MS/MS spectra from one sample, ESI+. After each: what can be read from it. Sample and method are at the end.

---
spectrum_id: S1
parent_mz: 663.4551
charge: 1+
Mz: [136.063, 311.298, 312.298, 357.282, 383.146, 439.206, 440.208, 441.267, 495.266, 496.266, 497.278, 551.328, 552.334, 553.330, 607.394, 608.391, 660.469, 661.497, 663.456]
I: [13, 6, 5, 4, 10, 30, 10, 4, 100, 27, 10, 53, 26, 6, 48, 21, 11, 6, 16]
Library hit: Tris(2,4-di-tert-butylphenyl)phosphate; C42H63O4P; [M+H]+; CC(C)(C)c1ccc(OP(=O)(Oc2ccc(C(C)(C)C)cc2C(C)(C)C)Oc2ccc(C(C)(C)C)cc2C(C)(C)C)c(C(C)(C)C)c1. A positional isomer or stereoisomer could give the same spectrum. Class: Organic phosphoric acids and derivatives. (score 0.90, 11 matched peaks). RT = 7.6 min.
Peak formulas, by exact mass: 663.456 C42H64O4P+ precursor | 607.394 C38H56O4P+ (loss of C4H8) | 551.328 C34H48O4P+ (loss of C8H16) | 495.266 C30H40O4P+ (loss of C12H24)

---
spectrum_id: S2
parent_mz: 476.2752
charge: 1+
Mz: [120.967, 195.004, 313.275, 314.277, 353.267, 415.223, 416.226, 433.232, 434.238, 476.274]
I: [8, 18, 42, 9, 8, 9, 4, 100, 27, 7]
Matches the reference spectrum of LPE 16:0: C21H44NO7P, ion [M+Na]+. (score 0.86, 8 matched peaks). RT = 4.8 min.
Peak formulas, by exact mass: 476.274 C21H44NNaO7P+ precursor | 433.232 C19H39NaO7P+ (loss of C2H5N) | 415.223 C19H37NaO6P+ (loss of C2H7NO) | 353.267 C19H38NaO4+ (loss of C2H6NO3P) | 313.275 C19H37O3+ (loss of C2H7NNaO4P) | 195.004 C3H9NaO6P+

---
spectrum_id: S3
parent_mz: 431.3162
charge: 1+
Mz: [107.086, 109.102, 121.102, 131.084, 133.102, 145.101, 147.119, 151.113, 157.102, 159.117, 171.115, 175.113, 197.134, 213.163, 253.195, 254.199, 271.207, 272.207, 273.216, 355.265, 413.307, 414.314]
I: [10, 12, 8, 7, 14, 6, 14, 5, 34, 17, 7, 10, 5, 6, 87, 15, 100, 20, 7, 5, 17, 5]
C27H43O4+; most likely C27H42O4 as [M+H]+. No structure assigned. Class: Steroids and steroid derivatives. Confidence 0.97. RT = 5.1 min.
Peak formulas, by exact mass: 355.265 C24H35O2+ (loss of C3H8O2) | 271.207 C19H27O+ (loss of C8H16O3) | 253.195 C19H25+ (loss of C8H18O4) | 175.113 C12H15O+ | 159.117 C12H15+ | 157.102 C12H13+ | 145.101 C11H13+ | 133.102 C10H13+ | 121.102 C9H13+ | 109.102 C8H13+ | 107.086 C8H11+

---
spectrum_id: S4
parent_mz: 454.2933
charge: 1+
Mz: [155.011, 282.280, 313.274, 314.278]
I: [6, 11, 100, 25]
[M+H]+ of LPE 16:0, C21H44NO7P (rule-based lipid annotation). Branching and the place of the chain on the backbone are not determined. RT = 4.8 min.
Peak formulas, by exact mass: 313.274 C19H37O3+ (loss of C2H8NO4P) | 282.280 C18H36NO+ (loss of C3H9O6P) | 155.011 C3H8O5P+

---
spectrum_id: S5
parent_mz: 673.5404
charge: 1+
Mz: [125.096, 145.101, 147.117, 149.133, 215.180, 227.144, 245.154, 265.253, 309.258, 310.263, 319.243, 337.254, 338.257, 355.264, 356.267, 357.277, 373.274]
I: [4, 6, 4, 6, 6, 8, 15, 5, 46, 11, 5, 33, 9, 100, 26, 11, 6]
C42H73O6+; most likely C42H72O6 as [M+H]+. No structure assigned. Class: Steroids and steroid derivatives. Confidence 0.96. RT = 8.3 min.
Possible structures for C42H72O6 [M+H]+ (probability): CCCCCCC(O)CCCCCCCCCCC(=O)OC1CCC2(C)C(CCC3C2CC(=O)C2(C)C(C(C)CCC(=O)O)CCC32)C1 (in silico), p=9% | CCCCCCCCC=CCCCCCCCC(=O)OC1CCC2(C)C(C1)CC(O)C1C2CC(O)C2(C)C(C(C)CCC(=O)O)CCC12, p=7% | none of these, p=84%
Peak formulas, by exact mass: 373.274 C24H37O3+ | 355.264 C24H35O2+ | 337.254 C24H33O+ | 319.243 C24H31+ | 309.258 C23H33+ | 265.253 C18H33O+ | 245.154 C16H21O2+ | 227.144 C16H19O+ | 215.180 C16H23+ | 149.133 C11H17+ | 147.117 C11H15+ | 145.101 C11H13+ | 125.096 C8H13O+

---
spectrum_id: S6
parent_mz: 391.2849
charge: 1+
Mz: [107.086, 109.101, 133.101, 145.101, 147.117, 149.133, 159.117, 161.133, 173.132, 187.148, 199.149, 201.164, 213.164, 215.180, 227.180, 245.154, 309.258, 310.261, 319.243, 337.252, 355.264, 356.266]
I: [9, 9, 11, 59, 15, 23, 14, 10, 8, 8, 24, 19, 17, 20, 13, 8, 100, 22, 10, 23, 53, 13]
[M+H]+ of 12-Ketolithocholic acid (C24H38O4); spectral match. CC(CCC(=O)O)C1CCC2C3CCC4CC(O)CCC4(C)C3CC(=O)C12C Isomers are not excluded. Belongs to Lipids and lipid-like molecules > Steroids and steroid derivatives. RT = 4.0 min.
Peak formulas, by exact mass: 355.264 C24H35O2+ (loss of 2 H2O) | 337.252 C24H33O+ (loss of 3 H2O) | 319.243 C24H31+ (loss of H8O4) | 309.258 C23H33+ (loss of CH6O4) | 245.154 C16H21O2+ (loss of C8H18O2) | 227.180 C17H23+ (loss of C7H16O4) | 215.180 C16H23+ (loss of C8H16O4) | 213.164 C16H21+ (loss of C8H18O4) | 201.164 C15H21+ (loss of C9H18O4) | 199.149 C15H19+ (loss of C9H20O4) | 187.148 C14H19+ | 173.132 C13H17+ | 161.133 C12H17+ | 159.117 C12H15+ | 149.133 C11H17+ | 147.117 C11H15+ | 145.101 C11H13+ | 133.101 C10H13+ | 109.101 C8H13+ | 107.086 C8H11+

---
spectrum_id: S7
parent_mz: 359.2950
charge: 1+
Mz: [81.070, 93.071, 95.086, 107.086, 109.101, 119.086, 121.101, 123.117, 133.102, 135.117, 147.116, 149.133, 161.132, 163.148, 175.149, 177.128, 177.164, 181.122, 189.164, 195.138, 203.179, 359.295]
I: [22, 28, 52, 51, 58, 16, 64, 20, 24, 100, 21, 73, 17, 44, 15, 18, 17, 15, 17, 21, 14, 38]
The ion is C24H39O2+. Class: Steroids and steroid derivatives. Confidence 1.00. RT = 5.3 min.
Peak formulas, by exact mass: 359.295 C24H39O2+ precursor | 203.179 C15H23+ (loss of C9H16O2) | 195.138 C12H19O2+ (loss of C12H20) | 189.164 C14H21+ (loss of C10H18O2) | 181.122 C11H17O2+ (loss of C13H22) | 177.164 C13H21+ (loss of C11H18O2) | 177.128 C12H17O+ (loss of C12H22O) | 175.149 C13H19+ (loss of C11H20O2) | 163.148 C12H19+ (loss of C12H20O2) | 161.132 C12H17+ (loss of C12H22O2) | 149.133 C11H17+ | 147.116 C11H15+ | 135.117 C10H15+ | 133.102 C10H13+ | 123.117 C9H15+ | 121.101 C9H13+ | 119.086 C9H11+ | 109.101 C8H13+ | 107.086 C8H11+ | 95.086 C7H11+ | 93.071 C7H9+ | 81.070 C6H9+

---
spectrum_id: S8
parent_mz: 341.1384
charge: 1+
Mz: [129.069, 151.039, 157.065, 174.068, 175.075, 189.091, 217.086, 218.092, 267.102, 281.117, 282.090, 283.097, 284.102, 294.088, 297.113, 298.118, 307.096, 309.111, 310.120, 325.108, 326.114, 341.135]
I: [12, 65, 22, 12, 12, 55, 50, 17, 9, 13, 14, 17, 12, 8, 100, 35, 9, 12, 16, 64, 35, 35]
Tentative: alpha-guaiaconic acid (C20H20O5, [M+H]+), COc1cc(-c2oc(-c3ccc(O)c(OC)c3)c(C)c2C)ccc1O, or a close isomer. Class: Benzenoids / Phenols. RT = 4.1 min.
Peak formulas, by exact mass: 341.135 C20H21O5+ precursor | 325.108 C19H17O5+ (loss of CH4) | 310.120 C19H18O4+• | 297.113 C18H17O4+ (loss of C2H4O) | 283.097 C17H15O4+ (loss of C3H6O) | 282.090 C17H14O4+• | 281.117 C18H17O3+ (loss of C2H4O2) | 267.102 C17H15O3+ (loss of C3H6O2) | 217.086 C13H13O3+ (loss of C7H8O2) | 189.091 C12H13O2+ (loss of C8H8O3) | 175.075 C11H11O2+ (loss of C9H10O3) | 174.068 C11H10O2+• | 157.065 C11H9O+ (loss of C9H12O4) | 151.039 C8H7O3+ (loss of C12H14O2) | 129.069 C10H9+

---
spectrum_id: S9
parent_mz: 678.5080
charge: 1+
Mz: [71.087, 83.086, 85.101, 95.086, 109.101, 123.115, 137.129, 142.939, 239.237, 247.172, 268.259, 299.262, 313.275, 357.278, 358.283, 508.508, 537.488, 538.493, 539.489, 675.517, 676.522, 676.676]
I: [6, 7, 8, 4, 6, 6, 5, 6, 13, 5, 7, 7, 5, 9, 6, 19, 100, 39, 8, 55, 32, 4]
PE 31:0, C36H72NO8P, [M+H]+; phosphatidylethanolamine by its class-specific fragments. Sum composition; the individual chains are not resolved. RT = 8.2 min.
Peak formulas, by exact mass: 537.488 C34H65O4+ (loss of C2H8NO4P) | 313.275 C19H37O3+ | 239.237 C16H31O+ | 109.101 C8H13+ | 95.086 C7H11+ | 85.101 C6H13+ | 83.086 C6H11+

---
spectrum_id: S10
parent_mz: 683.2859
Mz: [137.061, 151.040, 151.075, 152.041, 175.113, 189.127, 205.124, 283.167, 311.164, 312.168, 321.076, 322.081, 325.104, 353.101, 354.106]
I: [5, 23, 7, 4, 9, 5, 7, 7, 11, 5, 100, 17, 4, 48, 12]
Unassigned. RT = 4.7 min

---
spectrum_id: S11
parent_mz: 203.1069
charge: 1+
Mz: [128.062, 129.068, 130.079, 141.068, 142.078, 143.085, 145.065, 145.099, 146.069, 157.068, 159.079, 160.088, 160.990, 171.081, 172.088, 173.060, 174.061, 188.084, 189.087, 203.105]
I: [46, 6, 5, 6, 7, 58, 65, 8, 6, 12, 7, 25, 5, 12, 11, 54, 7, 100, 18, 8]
The ion is C13H15O2+. Class: Naphthalenes. Confidence 1.00. RT = 3.7 min.
Peak formulas, by exact mass: 203.105 C13H15O2+ precursor | 188.084 C12H12O2+• | 173.060 C11H9O2+ (loss of C2H6) | 172.088 C12H12O+• | 171.081 C12H11O+ (loss of CH4O) | 160.088 C11H12O+• | 145.065 C10H9O+ (loss of C3H6O) | 143.085 C11H11+ (loss of C2H4O2) | 128.062 C10H8+•

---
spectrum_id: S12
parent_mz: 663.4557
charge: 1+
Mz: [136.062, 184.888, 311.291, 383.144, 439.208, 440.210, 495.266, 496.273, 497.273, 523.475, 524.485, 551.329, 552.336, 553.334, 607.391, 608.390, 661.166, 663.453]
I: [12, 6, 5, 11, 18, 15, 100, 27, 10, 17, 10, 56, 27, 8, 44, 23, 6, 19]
[M+H]+ of Tris(2,4-di-tert-butylphenyl)phosphate (C42H63O4P); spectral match. CC(C)(C)c1ccc(OP(=O)(Oc2ccc(C(C)(C)C)cc2C(C)(C)C)Oc2ccc(C(C)(C)C)cc2C(C)(C)C)c(C(C)(C)C)c1 No standard was run, so an isomer is possible. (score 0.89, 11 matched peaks). RT = 7.6 min.
Peak formulas, by exact mass: 663.453 C42H64O4P+ precursor | 607.391 C38H56O4P+ (loss of C4H8) | 552.336 C34H49O4P+• | 551.329 C34H48O4P+ (loss of C8H16) | 496.273 C30H41O4P+• | 495.266 C30H40O4P+ (loss of C12H24) | 440.210 C26H33O4P+•

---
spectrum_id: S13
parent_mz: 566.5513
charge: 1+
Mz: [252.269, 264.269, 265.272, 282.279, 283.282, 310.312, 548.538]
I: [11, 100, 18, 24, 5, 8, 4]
Lipid: Cer 18:1;O2/18:0 (C36H71NO3, [M+H]+). Double-bond positions are not determined. RT = 8.7 min.
Peak formulas, by exact mass: 310.312 C20H40NO+ | 282.279 C18H36NO+ | 264.269 C18H34N+ | 252.269 C17H34N+

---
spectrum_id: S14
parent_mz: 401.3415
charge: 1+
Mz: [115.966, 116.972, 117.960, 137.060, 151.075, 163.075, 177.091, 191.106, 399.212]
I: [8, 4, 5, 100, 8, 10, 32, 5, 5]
The ion is C27H45O2+. Class: Prenol lipids. Confidence 0.99. RT = 6.9 min.
Possible structures for C27H44O2 [M+H]+ (probability): CC(=CCCC1(C)CCc2cc(O)cc(C)c2O1)CCCC(C)CCCC(C)C, p=30% | none of these, p=70%
Peak formulas, by exact mass: 177.091 C11H13O2+ | 163.075 C10H11O2+ | 151.075 C9H11O2+ | 137.060 C8H9O2+

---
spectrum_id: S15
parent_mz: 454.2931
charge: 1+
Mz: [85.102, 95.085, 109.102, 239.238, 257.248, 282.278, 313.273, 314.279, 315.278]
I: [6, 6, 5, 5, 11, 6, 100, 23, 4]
[M+H]+ of LPE 16:0, C21H44NO7P (rule-based lipid annotation). RT = 4.7 min.
Peak formulas, by exact mass: 313.273 C19H37O3+ (loss of C2H8NO4P) | 257.248 C16H33O2+ (loss of C5H12NO5P) | 109.102 C8H13+ | 95.085 C7H11+ | 85.102 C6H13+

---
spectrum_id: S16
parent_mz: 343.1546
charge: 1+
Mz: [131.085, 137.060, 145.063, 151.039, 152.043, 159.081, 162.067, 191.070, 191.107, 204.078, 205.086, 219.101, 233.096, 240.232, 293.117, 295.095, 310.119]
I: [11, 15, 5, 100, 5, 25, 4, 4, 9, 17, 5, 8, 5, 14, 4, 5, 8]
The ion is C20H23O5+. Confidence 1.00. RT = 3.6 min.
Peak formulas, by exact mass: 293.117 C19H17O3+ (loss of CH6O2) | 233.096 C17H13O+ (loss of C3H10O4) | 205.086 C12H13O3+ (loss of C8H10O2) | 204.078 C12H12O3+• | 191.107 C12H15O2+ (loss of C8H8O3) | 191.070 C11H11O3+ (loss of C9H12O2) | 159.081 C11H11O+ (loss of C9H12O4) | 151.039 C8H7O3+ (loss of C12H16O2) | 137.060 C8H9O2+ | 131.085 C10H11+

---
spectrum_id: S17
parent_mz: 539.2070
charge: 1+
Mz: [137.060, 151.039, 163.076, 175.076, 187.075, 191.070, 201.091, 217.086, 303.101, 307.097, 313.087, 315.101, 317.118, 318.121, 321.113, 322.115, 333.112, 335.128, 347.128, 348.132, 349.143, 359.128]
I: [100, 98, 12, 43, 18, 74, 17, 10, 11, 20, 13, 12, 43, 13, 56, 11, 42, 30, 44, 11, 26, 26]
Best formula C33H30O7 as [M+H]+; not identified further. RT = 3.6 min.
Peak formulas, by exact mass: 359.128 C23H19O4+ (loss of C10H12O3) | 349.143 C22H21O4+ (loss of C11H10O3) | 347.128 C22H19O4+ (loss of C11H12O3) | 335.128 C21H19O4+ | 333.112 C21H17O4+ | 321.113 C20H17O4+ | 317.118 C21H17O3+ | 315.101 C21H15O3+ | 313.087 C21H13O3+ | 307.097 C19H15O4+ | 303.101 C20H15O3+ | 217.086 C13H13O3+ | 201.091 C13H13O2+ | 191.070 C11H11O3+ | 187.075 C12H11O2+ | 175.076 C11H11O2+ | 163.076 C10H11O2+ | 151.039 C8H7O3+ | 137.060 C8H9O2+

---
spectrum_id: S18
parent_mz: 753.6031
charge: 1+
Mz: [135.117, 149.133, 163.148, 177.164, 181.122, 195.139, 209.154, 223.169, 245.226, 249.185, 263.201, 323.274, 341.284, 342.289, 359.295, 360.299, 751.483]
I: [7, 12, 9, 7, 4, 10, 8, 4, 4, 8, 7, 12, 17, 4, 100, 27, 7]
The ion is C48H81O6+. Class: Steroids and steroid derivatives. Confidence 1.00. RT = 5.3 min.
Peak formulas, by exact mass: 359.295 C24H39O2+ | 341.284 C24H37O+ | 323.274 C24H35+ | 263.201 C17H27O2+ | 249.185 C16H25O2+ | 245.226 C18H29+ | 223.169 C14H23O2+ | 209.154 C13H21O2+ | 195.139 C12H19O2+ | 181.122 C11H17O2+ | 177.164 C13H21+ | 163.148 C12H19+ | 149.133 C11H17+ | 135.117 C10H15+

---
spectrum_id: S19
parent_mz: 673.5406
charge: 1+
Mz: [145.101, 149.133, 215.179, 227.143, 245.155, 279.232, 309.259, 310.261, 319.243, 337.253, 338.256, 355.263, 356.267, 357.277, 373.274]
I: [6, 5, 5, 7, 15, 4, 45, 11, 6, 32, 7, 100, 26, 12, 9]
C42H73O6+; most likely C42H72O6 as [M+H]+. No structure assigned. Class: Steroids and steroid derivatives. Confidence 0.96. RT = 8.3 min.
Possible structures for C42H72O6 [M+H]+ (probability): CCCCCCC(O)CCCCCCCCCCC(=O)OC1CCC2(C)C(CCC3C2CC(=O)C2(C)C(C(C)CCC(=O)O)CCC32)C1 (in silico), p=9% | CCCCCCCCC=CCCCCCCCC(=O)OC1CCC2(C)C(C1)CC(O)C1C2CC(O)C2(C)C(C(C)CCC(=O)O)CCC12, p=7% | none of these, p=84%
Peak formulas, by exact mass: 373.274 C24H37O3+ | 355.263 C24H35O2+ | 337.253 C24H33O+ | 319.243 C24H31+ | 309.259 C23H33+ | 279.232 C18H31O2+ | 227.143 C16H19O+ | 215.179 C16H23+ | 149.133 C11H17+ | 145.101 C11H13+

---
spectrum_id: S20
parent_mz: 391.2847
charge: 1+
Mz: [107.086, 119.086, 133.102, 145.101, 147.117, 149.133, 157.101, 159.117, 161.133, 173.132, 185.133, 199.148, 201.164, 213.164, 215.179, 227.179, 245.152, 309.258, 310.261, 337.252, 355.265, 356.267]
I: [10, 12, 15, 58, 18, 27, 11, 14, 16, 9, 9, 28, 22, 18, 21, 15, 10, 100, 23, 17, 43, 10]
C24H38O4, seen as [M+H]+. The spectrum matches 12-Ketolithocholic acid, CC(CCC(=O)O)C1CCC2C3CCC4CC(O)CCC4(C)C3CC(=O)C12C (MSI level 2). RT = 4.0 min.
Peak formulas, by exact mass: 355.265 C24H35O2+ (loss of 2 H2O) | 337.252 C24H33O+ (loss of 3 H2O) | 309.258 C23H33+ (loss of CH6O4) | 227.179 C17H23+ (loss of C7H16O4) | 213.164 C16H21+ (loss of C8H18O4) | 201.164 C15H21+ (loss of C9H18O4) | 199.148 C15H19+ (loss of C9H20O4) | 185.133 C14H17+ | 173.132 C13H17+ | 161.133 C12H17+ | 159.117 C12H15+ | 157.101 C12H13+ | 149.133 C11H17+ | 147.117 C11H15+ | 145.101 C11H13+ | 133.102 C10H13+ | 119.086 C9H11+ | 107.086 C8H11+

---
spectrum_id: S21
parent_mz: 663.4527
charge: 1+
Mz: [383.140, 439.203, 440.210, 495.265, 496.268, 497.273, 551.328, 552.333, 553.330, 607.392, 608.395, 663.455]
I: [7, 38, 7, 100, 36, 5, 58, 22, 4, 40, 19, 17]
[M+H]+ of Tris(2,4-di-tert-butylphenyl)phosphate (C42H63O4P); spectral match. CC(C)(C)c1ccc(OP(=O)(Oc2ccc(C(C)(C)C)cc2C(C)(C)C)Oc2ccc(C(C)(C)C)cc2C(C)(C)C)c(C(C)(C)C)c1. Class: Organic acids and derivatives / Organic phosphoric acids and derivatives. RT = 7.7 min.
Peak formulas, by exact mass: 663.455 C42H64O4P+ precursor | 607.392 C38H56O4P+ (loss of C4H8) | 551.328 C34H48O4P+ (loss of C8H16) | 495.265 C30H40O4P+ (loss of C12H24) | 439.203 C26H32O4P+ | 383.140 C22H24O4P+

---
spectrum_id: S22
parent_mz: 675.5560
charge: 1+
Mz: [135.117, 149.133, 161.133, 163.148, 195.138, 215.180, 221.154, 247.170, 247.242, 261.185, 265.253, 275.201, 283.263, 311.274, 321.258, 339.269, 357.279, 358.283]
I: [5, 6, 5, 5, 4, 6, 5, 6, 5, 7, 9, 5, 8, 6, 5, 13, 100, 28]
The ion is C42H75O6+. Class: Steroids and steroid derivatives. Confidence 0.90. RT = 8.6 min.
Peak formulas, by exact mass: 357.279 C24H37O2+ | 339.269 C24H35O+ | 321.258 C24H33+ | 311.274 C23H35+ | 283.263 C18H35O2+ | 275.201 C18H27O2+ | 265.253 C18H33O+ | 261.185 C17H25O2+ | 247.242 C18H31+ | 247.170 C16H23O2+ | 221.154 C14H21O2+ | 215.180 C16H23+ | 195.138 C12H19O2+ | 163.148 C12H19+ | 161.133 C12H17+ | 149.133 C11H17+ | 135.117 C10H15+

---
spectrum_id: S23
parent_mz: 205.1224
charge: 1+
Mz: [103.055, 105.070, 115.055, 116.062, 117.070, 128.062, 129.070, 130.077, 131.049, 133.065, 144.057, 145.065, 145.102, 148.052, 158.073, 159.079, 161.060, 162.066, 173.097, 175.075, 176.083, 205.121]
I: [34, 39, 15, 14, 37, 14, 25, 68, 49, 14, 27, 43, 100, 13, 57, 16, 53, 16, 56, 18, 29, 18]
The ion is C13H17O2+. Confidence 0.98. RT = 4.2 min.
Peak formulas, by exact mass: 205.121 C13H17O2+ precursor | 176.083 C11H12O2+• | 175.075 C11H11O2+ (loss of C2H6) | 173.097 C12H13O+ (loss of CH4O) | 161.060 C10H9O2+ (loss of C3H8) | 158.073 C11H10O+• | 148.052 C9H8O2+• | 145.102 C11H13+ (loss of C2H4O2) | 145.065 C10H9O+ (loss of C3H8O) | 144.057 C10H8O+• | 133.065 C9H9O+ (loss of C4H8O) | 131.049 C9H7O+ (loss of C4H10O) | 130.077 C10H10+• | 129.070 C10H9+ (loss of C3H8O2) | 128.062 C10H8+• | 117.070 C9H9+ (loss of C4H8O2) | 116.062 C9H8+• | 115.055 C9H7+ (loss of C4H10O2) | 105.070 C8H9+ (loss of C5H8O2) | 103.055 C8H7+ (loss of C5H10O2)

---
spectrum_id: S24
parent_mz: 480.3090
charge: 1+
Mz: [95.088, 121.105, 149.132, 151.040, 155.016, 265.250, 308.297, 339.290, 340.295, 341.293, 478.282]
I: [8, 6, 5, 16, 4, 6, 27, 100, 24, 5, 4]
lysophosphatidylethanolamine; LPE 18:1; C23H46NO7P; [M+H]+. Double-bond position and branching are not determined. RT = 5.0 min.
Peak formulas, by exact mass: 339.290 C21H39O3+ (loss of C2H8NO4P) | 151.040 C8H7O3+ | 149.132 C11H17+
